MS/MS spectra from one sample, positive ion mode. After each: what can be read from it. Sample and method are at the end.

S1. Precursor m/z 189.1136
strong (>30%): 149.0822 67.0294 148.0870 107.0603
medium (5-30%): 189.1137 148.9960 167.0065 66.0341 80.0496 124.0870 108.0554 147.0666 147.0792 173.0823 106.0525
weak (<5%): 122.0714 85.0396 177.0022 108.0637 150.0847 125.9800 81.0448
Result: Ion formula probably C10H13N4+. Estimated probability 0.69. RT = 7.9 min.
Peak assignments: 189.1137: C10H13N4+ precursor; 173.0823: C9H9N4+; 149.0822: C7H9N4+; 148.0870: C8H10N3+; 147.0666: C7H7N4+; 124.0870: C6H10N3+; 122.0714: C6H8N3+; 108.0554: C5H6N3+; 107.0603: C6H7N2+; 80.0496: C5H6N+; 67.0294: C3H3N2+; 66.0341: C4H4N+

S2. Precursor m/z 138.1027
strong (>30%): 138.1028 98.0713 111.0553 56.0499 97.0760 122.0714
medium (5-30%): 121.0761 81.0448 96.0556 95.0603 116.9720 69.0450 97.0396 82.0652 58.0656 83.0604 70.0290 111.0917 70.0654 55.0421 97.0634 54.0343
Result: Composition C7H12N3+; not identified further. Estimated probability 0.96. RT = 8.0 min.
Peak assignments: 138.1028: C7H12N3+ precursor; 122.0714: C6H8N3+; 121.0761: C7H9N2+; 111.0917: C6H11N2+; 98.0713: C4H8N3+; 97.0760: C5H9N2+; 96.0556: C4H6N3+; 95.0603: C5H7N2+; 83.0604: C4H7N2+; 82.0652: C5H8N+; 81.0448: C4H5N2+; 70.0654: C4H8N+; 69.0450: C3H5N2+; 58.0656: C3H8N+; 56.0499: C3H6N+; 54.0343: C3H4N+

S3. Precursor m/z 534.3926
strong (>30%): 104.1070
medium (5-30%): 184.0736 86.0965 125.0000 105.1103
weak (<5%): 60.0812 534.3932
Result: Composition C28H57NO6P+; not identified further. Likely class: Glycerophospholipids. Estimated probability 0.99. RT = 5.7 min.
Peak assignments: 534.3932: C28H57NO6P+ precursor; 184.0736: C5H15NO4P+; 125.0000: C2H6O4P+; 104.1070: C5H14NO+; 86.0965: C5H12N+

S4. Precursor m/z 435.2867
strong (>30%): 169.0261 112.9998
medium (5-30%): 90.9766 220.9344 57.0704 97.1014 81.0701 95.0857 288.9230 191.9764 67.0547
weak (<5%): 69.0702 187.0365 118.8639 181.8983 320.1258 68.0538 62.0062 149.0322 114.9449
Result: Likely formula C22H43O6P ([M+H]+, ion C22H44O6P+). Estimated probability 0.94. RT = 5.8 min.
Peak assignments: 169.0261: C4H10O5P+; 112.9998: CH6O4P+; 97.1014: C7H13+; 95.0857: C7H11+; 81.0701: C6H9+; 69.0702: C5H9+; 67.0547: C5H7+; 57.0704: C4H9+
Ranked candidates for C22H43O6P [M+H]+: CCCCCCCCC=CCCCCCCC=COCC(O)COP(=O)(O)OC (in silico) 0.15; something else 0.85

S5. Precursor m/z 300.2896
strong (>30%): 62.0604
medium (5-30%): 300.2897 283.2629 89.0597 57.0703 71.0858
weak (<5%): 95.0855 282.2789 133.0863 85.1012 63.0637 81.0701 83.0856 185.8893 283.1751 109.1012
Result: Putatively Palmitoylethanolamide (C18H37NO2, [M+H]+): C(CCCCCCC)CCCCCCCC(=O)NCCO Chain, branch and double-bond positions are not determined. Compound class: Organic acids and derivatives / Carboximidic acids and derivatives. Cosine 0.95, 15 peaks. RT = 6.2 min.
Peak assignments: 300.2897: C18H38NO2+ precursor; 283.2629: C18H35O2+; 282.2789: C18H36NO+; 109.1012: C8H13+; 95.0855: C7H11+; 85.1012: C6H13+; 83.0856: C6H11+; 81.0701: C6H9+; 71.0858: C5H11+; 62.0604: C2H8NO+; 57.0703: C4H9+

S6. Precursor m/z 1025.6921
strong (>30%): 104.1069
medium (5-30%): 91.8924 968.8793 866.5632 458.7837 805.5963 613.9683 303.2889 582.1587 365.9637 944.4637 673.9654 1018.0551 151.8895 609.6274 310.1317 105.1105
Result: Unknown. RT = 5.4 min

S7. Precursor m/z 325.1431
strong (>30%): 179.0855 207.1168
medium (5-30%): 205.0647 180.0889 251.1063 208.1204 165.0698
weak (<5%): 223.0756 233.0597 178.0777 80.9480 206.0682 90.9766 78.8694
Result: Likely formula C20H20O4 ([M+H]+, ion C20H21O4+). Estimated probability 0.97. RT = 5.5 min.
Peak assignments: 251.1063: C17H15O2+; 223.0756: C15H11O2+; 207.1168: C16H15+; 205.0647: C15H9O+; 179.0855: C14H11+; 165.0698: C13H9+
Ranked candidates for C20H20O4 [M+H]+: ethyl 9-(2-ethoxy-2-oxoethyl)fluorene-9-carboxylate, CCOC(=O)CC1(C(=O)OCC)c2ccccc2-c2ccccc21 0.30; CCOC(=O)C1(C(=O)OCC)Cc2ccccc2-c2ccccc21 (in silico) 0.08; diethyl 2-(9H-fluoren-9-yl)propanedioate, CCOC(=O)C(C(=O)OCC)C1c2ccccc2-c2ccccc21 0.07; something else 0.55

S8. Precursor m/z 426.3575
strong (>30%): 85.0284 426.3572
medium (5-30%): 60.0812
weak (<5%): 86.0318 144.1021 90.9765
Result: Composition C25H48NO4+; not identified further. Likely class: Fatty Acyls. Estimated probability 1.00. RT = 5.5 min.
Peak assignments: 426.3572: C25H48NO4+ precursor; 85.0284: C4H5O2+; 60.0812: C3H10N+

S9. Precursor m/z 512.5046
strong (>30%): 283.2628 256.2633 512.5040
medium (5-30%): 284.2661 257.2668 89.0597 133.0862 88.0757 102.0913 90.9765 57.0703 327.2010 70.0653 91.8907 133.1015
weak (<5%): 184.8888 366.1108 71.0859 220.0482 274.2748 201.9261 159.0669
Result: Composition C32H66NO3+; not identified further. Estimated probability 0.99. RT = 7.0 min.
Peak assignments: 512.5040: C32H66NO3+ precursor; 283.2628: C18H35O2+; 274.2748: C16H36NO2+; 256.2633: C16H34NO+; 133.1015: C10H13+; 102.0913: C5H12NO+; 88.0757: C4H10NO+; 71.0859: C5H11+; 70.0653: C4H8N+; 57.0703: C4H9+
Ranked candidates for C32H65NO3 [M+H]+: 2-[dodecyl(2-hydroxyethyl)amino]ethyl hexadecanoate, CCCCCCCCCCCCCCCC(=O)OCCN(CCO)CCCCCCCCCCCC 0.11; something else 0.89

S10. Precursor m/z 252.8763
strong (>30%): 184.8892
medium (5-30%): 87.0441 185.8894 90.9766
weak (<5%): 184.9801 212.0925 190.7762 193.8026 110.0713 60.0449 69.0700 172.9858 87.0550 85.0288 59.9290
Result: Unassigned. RT = 7.4 min

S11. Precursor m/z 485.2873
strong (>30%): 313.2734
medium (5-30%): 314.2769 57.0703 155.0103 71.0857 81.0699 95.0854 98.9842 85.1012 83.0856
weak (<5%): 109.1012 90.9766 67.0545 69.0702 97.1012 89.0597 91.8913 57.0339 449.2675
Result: [M+H]+ of C22H45O9P. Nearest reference: LPG 16:0; the fit is partial. Belongs to lysophosphatidylglycerol. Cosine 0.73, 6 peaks. RT = 5.7 min.
Peak assignments: 449.2675: C22H42O7P+; 313.2734: C19H37O3+; 155.0103: C3H8O5P+; 109.1012: C8H13+

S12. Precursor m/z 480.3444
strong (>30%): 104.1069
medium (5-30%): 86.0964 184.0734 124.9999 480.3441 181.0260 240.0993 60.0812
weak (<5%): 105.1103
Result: Composition C24H51NO6P+; not identified further. Likely class: Glycerophospholipids. Estimated probability 1.00. RT = 5.5 min.
Peak assignments: 480.3441: C24H51NO6P+ precursor; 240.0993: C8H19NO5P+; 184.0734: C5H15NO4P+; 181.0260: C5H10O5P+; 124.9999: C2H6O4P+; 104.1069: C5H14NO+; 86.0964: C5H12N+; 60.0812: C3H10N+

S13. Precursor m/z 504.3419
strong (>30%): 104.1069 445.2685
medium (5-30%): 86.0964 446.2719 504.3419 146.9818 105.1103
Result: Composition C24H52NNaO6P+; not identified further. Likely class: Glycerophospholipids. Estimated probability 0.99. RT = 5.4 min.
Peak assignments: 504.3419: C24H52NNaO6P+ precursor; 445.2685: C21H43NaO6P+; 146.9818: C2H5NaO4P+; 104.1069: C5H14NO+; 86.0964: C5H12N+

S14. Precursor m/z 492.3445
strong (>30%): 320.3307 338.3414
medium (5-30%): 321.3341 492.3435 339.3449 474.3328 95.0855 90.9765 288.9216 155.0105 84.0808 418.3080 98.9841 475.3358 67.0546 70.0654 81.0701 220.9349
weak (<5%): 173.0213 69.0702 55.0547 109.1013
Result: Lipid LPE O-20:2 (C25H50NO6P, [M+H]+); chains and positions are not fixed. Estimated probability 0.91. RT = 6.0 min.
Peak assignments: 492.3435: C25H51NO6P+ precursor; 418.3080: C22H45NO4P+; 338.3414: C22H44NO+; 320.3307: C22H42N+; 173.0213: C3H10O6P+; 155.0105: C3H8O5P+; 98.9841: H4O4P+; 95.0855: C7H11+; 84.0808: C5H10N+; 81.0701: C6H9+; 70.0654: C4H8N+; 69.0702: C5H9+; 67.0546: C5H7+; 55.0547: C4H7+

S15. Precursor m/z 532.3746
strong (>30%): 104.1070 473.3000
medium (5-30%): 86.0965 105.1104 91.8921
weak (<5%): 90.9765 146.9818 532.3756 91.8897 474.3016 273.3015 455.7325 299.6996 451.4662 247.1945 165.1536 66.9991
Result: C26H56NO6P, seen as [M+Na]+: LPC O-18:0. (ether lysophosphatidylcholine). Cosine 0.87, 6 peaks. RT = 6.0 min.
Peak assignments: 532.3756: C26H56NNaO6P+ precursor; 473.3000: C23H47NaO6P+; 146.9818: C2H5NaO4P+; 104.1070: C5H14NO+; 86.0965: C5H12N+

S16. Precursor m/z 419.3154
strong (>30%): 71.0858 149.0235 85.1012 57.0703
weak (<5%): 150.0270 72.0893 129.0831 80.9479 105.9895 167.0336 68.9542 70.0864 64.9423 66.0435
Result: Formula C26H42O4 ([M+H]+), rings plus double bonds: 6. No structure assigned. RT = 7.6 min.
Peak assignments: 149.0235: C8H5O3+; 85.1012: C6H13+; 71.0858: C5H11+; 57.0703: C4H9+

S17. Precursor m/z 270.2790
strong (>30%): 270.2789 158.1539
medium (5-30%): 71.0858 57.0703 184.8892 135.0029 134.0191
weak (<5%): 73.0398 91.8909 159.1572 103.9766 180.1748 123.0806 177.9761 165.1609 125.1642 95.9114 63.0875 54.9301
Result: Likely formula C17H35NO ([M+H]+, ion C17H36NO+). Estimated probability 0.95. RT = 6.6 min.
Peak assignments: 270.2789: C17H36NO+ precursor; 158.1539: C9H20NO+; 71.0858: C5H11+; 57.0703: C4H9+
Ranked candidates for C17H35NO [M+H]+: N-octylnonanamide, CCCCCCCCNC(=O)CCCCCCCC 0.14; N,N-bis(2-ethylhexyl)formamide, CCCCC(CC)CN(C=O)CC(CC)CCCC 0.12; N,N-dioctylformamide, CCCCCCCCN(C=O)CCCCCCCC 0.04; 7-methyl-N-octyloctanamide, CCCCCCCCNC(=O)CCCCCC(C)C 0.04; something else 0.66

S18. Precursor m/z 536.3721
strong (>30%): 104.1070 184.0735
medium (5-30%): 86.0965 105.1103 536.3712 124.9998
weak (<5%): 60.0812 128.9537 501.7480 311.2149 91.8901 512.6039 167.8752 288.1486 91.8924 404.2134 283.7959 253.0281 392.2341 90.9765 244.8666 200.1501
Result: lysophosphatidylcholine; LPC 19:1; C27H54NO7P; [M+H]+. RT = 5.7 min.
Peak assignments: 536.3712: C27H55NO7P+ precursor; 184.0735: C5H15NO4P+; 124.9998: C2H6O4P+; 104.1070: C5H14NO+; 86.0965: C5H12N+; 60.0812: C3H10N+

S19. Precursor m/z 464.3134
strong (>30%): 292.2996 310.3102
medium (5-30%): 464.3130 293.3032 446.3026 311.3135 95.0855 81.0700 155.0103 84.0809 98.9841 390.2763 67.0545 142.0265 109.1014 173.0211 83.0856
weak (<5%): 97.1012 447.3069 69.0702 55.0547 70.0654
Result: Likely formula C23H46NO6P ([M+H]+, ion C23H47NO6P+). Likely class: Glycerophospholipids. Estimated probability 0.98. RT = 5.5 min.
Peak assignments: 464.3130: C23H47NO6P+ precursor; 446.3026: C23H45NO5P+; 390.2763: C20H41NO4P+; 310.3102: C20H40NO+; 292.2996: C20H38N+; 173.0211: C3H10O6P+; 155.0103: C3H8O5P+; 142.0265: C2H9NO4P+; 109.1014: C8H13+; 98.9841: H4O4P+; 97.1012: C7H13+; 95.0855: C7H11+; 84.0809: C5H10N+; 83.0856: C6H11+; 81.0700: C6H9+; 69.0702: C5H9+; 67.0545: C5H7+; 55.0547: C4H7+
Ranked candidates for C23H46NO6P [M+H]+: CCCCCC=CCC=CCCCCCCCCNCCOP(=O)(O)OCC(O)CO (in silico) 0.13; something else 0.87

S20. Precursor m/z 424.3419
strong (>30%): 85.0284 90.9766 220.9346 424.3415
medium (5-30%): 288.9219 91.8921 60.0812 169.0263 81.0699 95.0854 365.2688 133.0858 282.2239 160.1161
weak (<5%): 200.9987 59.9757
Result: acylcarnitine; CAR 18:2; C25H45NO4; [M+H]+. Double-bond position and branching are not determined. RT = 5.4 min.
Peak assignments: 424.3415: C25H46NO4+ precursor; 365.2688: C22H37O4+; 95.0854: C7H11+; 85.0284: C4H5O2+; 81.0699: C6H9+; 60.0812: C3H10N+

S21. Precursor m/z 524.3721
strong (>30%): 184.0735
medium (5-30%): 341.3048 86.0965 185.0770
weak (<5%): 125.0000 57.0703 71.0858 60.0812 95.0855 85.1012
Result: Composition C26H55NO7P+; not identified further. Likely class: Glycerophospholipids. Estimated probability 1.00. RT = 5.7 min.
Peak assignments: 341.3048: C21H41O3+; 184.0735: C5H15NO4P+; 125.0000: C2H6O4P+; 86.0965: C5H12N+

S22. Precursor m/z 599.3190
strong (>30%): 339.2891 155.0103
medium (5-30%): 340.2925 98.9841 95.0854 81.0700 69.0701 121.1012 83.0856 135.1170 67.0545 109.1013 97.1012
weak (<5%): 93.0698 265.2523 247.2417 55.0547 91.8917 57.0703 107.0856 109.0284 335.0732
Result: Lipid LPI 18:1 (C27H51O12P, [M+H]+); chains and positions are not fixed. Estimated probability 0.95. RT = 5.5 min.
Peak assignments: 339.2891: C21H39O3+; 265.2523: C18H33O+; 247.2417: C18H31+; 155.0103: C3H8O5P+; 135.1170: C10H15+; 121.1012: C9H13+; 109.1013: C8H13+; 98.9841: H4O4P+; 97.1012: C7H13+; 95.0854: C7H11+; 93.0698: C7H9+; 83.0856: C6H11+; 81.0700: C6H9+; 69.0701: C5H9+; 67.0545: C5H7+

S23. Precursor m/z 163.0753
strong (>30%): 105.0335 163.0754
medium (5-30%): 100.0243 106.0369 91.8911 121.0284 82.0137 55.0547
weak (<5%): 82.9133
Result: Composition C10H11O2+; not identified further. May be an in-source fragment. Estimated probability 1.00. RT = 5.6 min.
Peak assignments: 163.0754: C10H11O2+ precursor; 121.0284: C7H5O2+; 105.0335: C7H5O+; 55.0547: C4H7+

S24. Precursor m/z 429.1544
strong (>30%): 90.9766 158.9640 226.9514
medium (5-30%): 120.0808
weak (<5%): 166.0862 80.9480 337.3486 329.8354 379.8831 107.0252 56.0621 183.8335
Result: No annotation. RT = 6.6 min

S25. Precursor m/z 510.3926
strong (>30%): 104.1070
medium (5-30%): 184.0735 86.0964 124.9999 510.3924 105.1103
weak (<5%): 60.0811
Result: Lipid LPC O-18:0 (C26H56NO6P, [M+H]+), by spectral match. Class: ether lysophosphatidylcholine. RT = 6.0 min.
Peak assignments: 510.3924: C26H57NO6P+ precursor; 184.0735: C5H15NO4P+; 124.9999: C2H6O4P+; 104.1070: C5H14NO+; 86.0964: C5H12N+; 60.0811: C3H10N+

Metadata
Organism: Homo sapiens
Mass spectrometer: Q Exactive
Study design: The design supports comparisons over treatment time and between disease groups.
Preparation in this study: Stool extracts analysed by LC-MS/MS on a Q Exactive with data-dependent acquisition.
This injection: clinical group: Crohn's disease; material: feces; time: week 0
Study: Untargeted Metabolomics Samples UCSD
Accession: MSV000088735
